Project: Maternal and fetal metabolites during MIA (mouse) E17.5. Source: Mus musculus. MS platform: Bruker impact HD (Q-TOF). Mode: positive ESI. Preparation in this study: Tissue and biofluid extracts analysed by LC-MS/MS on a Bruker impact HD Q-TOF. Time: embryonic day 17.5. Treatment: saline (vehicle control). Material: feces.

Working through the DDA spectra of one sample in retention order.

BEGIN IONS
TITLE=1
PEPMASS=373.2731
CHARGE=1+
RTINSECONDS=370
131.084 12 C10H11+
133.101 13 C10H13+
145.105 10
159.117 11
171.118 14
211.146 9 C16H19+
213.161 12
249.192 11
337.255 16
355.262 100 C24H35O2+ loss of H2O
356.260 35
357.276 12
371.296 8
373.272 69 precursor
END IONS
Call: Ion formula C24H37O3+; adduct and structure open. Likely class: Steroids and steroid derivatives. Estimated probability 0.99.

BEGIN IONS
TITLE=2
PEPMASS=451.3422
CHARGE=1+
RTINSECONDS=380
159.116 7 C12H15+
175.149 10
215.175 14
243.210 7 C18H27+
397.305 8
406.210 7
410.843 16
415.320 100 C27H43O3+ loss of 2 H2O
416.326 22 C27H44O3+•
419.845 13
428.849 8
433.332 7 C27H45O4+ loss of H2O
449.241 10
449.307 8
END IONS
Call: Ion formula C27H47O5+; adduct and structure open. Likely class: Steroids and steroid derivatives. Estimated probability 0.99.

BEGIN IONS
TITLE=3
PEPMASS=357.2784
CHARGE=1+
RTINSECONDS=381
95.084 7
117.068 5
133.101 14 C10H13+
147.116 8 C11H15+
149.131 8 C11H17+
163.147 8 C12H19+
175.147 11 C13H19+
195.136 6 C12H19O2+
201.167 6
205.156 5 C14H21O+
215.179 21 C16H23+
243.206 6
339.266 5 C24H35O+ loss of H2O
357.277 100 precursor
END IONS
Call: Ion formula C24H37O2+; adduct and structure open. Estimated probability 1.00.

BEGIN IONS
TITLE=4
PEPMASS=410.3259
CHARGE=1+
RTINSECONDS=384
133.102 4
135.119 4
147.116 4 C11H15+
149.133 5
189.163 4
215.177 7 C16H23+
243.210 5
247.168 4
263.202 4
339.263 4
357.279 100 C24H37O2+ loss of 2 H2O + NH3
358.280 24
375.289 17 C24H39O3+ loss of H2O + NH3
410.323 12 precursor
END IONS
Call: [M+NH4]+ of C24H40O4: ChenoDeoxyCholic acid, CC(CCC(=O)O)C1CCC2C3C(O)CC4CC(O)CCC4(C)C3CCC12C, or an isomer much like it. Likely class: Steroids and steroid derivatives. Estimated probability 0.92.
Ranked candidates for C24H40O4 [M+NH4]+: Deoxycholic acid, CC(CCC(=O)O)C1CCC2C3CCC4CC(O)CCC4(C)C3CC(O)C12C 30%; ChenoDeoxyCholic acid, CC(CCC(=O)O)C1CCC2C3C(O)CC4CC(O)CCC4(C)C3CCC12C 11%; Hyodeoxycholic acid, CC(CCC(=O)O)C1CCC2C3CC(O)C4CC(O)CCC4(C)C3CCC12C 9%; 11beta,12beta-Dihydroxy-5beta-cholan-24-oic Acid, CC(CCC(=O)O)C1CCC2C3CCC4CCCCC4(C)C3C(O)C(O)C12C 5%; CC(CCC(=O)O)C1CCC2C3CCC4CC(O)CCC4(C)C3C(O)CC12C 5%; something else 40%

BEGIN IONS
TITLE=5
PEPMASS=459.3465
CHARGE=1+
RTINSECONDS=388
159.117 17 C12H15+
161.132 20 C12H17+
173.132 22 C13H17+
175.148 19 C13H19+
177.163 36 C13H21+
187.147 51 C14H19+
189.163 22 C14H21+
201.163 24 C15H21+
233.152 59 C15H21O2+
247.168 20 C16H23O2+
423.323 35 C29H43O2+ loss of 2 H2O
441.337 100 C29H45O3+ loss of H2O
442.340 23
459.346 40 precursor
END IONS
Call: Ion formula C29H47O4+; adduct and structure open. Likely class: Prenol lipids. Estimated probability 1.00.
